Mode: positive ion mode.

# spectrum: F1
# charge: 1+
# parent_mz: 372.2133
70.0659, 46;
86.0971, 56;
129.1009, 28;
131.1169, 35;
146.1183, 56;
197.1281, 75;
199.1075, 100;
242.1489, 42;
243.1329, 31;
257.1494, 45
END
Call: Ion C17H30N3O6+, likely [M+H]+ of C17H29N3O6; structure open. Confidence 0.94. tR 3.1 min.
Structure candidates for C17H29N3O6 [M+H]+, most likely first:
- CCC(C)C(NC(=O)C(CCC(=O)O)NC(=O)C1CCCN1)C(=O)OC (in silico) (0.07)
- COC(=O)C(CC(C)C)NC(=O)C(CCC(=O)O)NC(=O)C1CCCN1 (in silico) (0.07)
- something else (0.86)
Peak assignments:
- 70.0659 C4H8N+
- 86.0971 C5H12N+
- 131.1169 C6H15N2O+
- 197.1281 C10H17N2O2+
- 199.1075 C9H15N2O3+
- 242.1489 C11H20N3O3+
- 243.1329 C11H19N2O4+
- 257.1494 C12H21N2O4+

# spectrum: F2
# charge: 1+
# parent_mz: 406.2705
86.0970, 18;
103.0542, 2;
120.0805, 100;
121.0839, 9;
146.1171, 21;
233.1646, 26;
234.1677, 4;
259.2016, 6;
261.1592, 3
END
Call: Ion C22H36N3O4+, likely [M+H]+ of C22H35N3O4; structure open. Confidence 0.98. tR 4.3 min.
Peak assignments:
- 86.0970 C5H12N+
- 146.1171 C7H16NO2+
- 233.1646 C14H21N2O+
- 259.2016 C13H27N2O3+

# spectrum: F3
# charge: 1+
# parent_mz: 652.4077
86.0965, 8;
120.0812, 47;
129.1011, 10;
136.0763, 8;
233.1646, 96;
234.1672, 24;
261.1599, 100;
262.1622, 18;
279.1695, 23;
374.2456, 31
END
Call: Ion C36H54N5O6+, likely [M+H]+ of C36H53N5O6; structure open. Confidence 0.98. tR 4.8 min.
Structure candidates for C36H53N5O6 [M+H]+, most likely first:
- CC(C)CC(NC(=O)C(Cc1ccccc1)NC(=O)C(CC(C)C)NC(=O)C(CC(C)C)NC(=O)C(N)Cc1ccccc1)C(=O)O (0.13)
- CCC(C)C(NC(=O)C(CC(C)C)NC(=O)C(Cc1ccccc1)NC(=O)C(CC(C)C)NC(=O)C(N)Cc1ccccc1)C(=O)O (0.03)
- something else (0.84)
Peak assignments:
- 86.0965 C5H12N+
- 136.0763 C8H10NO+
- 233.1646 C14H21N2O+
- 261.1599 C15H21N2O2+
- 279.1695 C15H23N2O3+

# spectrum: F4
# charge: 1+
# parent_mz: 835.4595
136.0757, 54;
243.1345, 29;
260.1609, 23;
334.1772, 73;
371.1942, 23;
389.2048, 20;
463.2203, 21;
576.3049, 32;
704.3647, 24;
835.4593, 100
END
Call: Ion C39H63N8O12+, likely [M+H]+ of C39H62N8O12; structure open. Confidence 0.97. tR 3.7 min.
Peak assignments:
- 136.0757 C8H10NO+
- 835.4593 C39H63N8O12+ precursor

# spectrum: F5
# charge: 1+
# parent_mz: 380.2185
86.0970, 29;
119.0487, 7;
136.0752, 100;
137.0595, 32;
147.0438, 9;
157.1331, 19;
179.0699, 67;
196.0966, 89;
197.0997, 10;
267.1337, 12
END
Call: Ion C19H30N3O5+, likely [M+H]+ of C19H29N3O5; structure open. Confidence 0.97. tR 3.2 min.
Peak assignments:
- 86.0970 C5H12N+
- 119.0487 C8H7O+
- 136.0752 C8H10NO+
- 137.0595 C8H9O2+
- 147.0438 C9H7O2+
- 157.1331 C8H17N2O+
- 179.0699 C10H11O3+
- 196.0966 C10H14NO3+
- 267.1337 C13H19N2O4+

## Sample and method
Source: Mus musculus
Mass spectrometer: impact
This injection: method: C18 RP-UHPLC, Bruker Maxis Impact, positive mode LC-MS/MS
Keywords: GNPS, Metabolomics, mus musculus
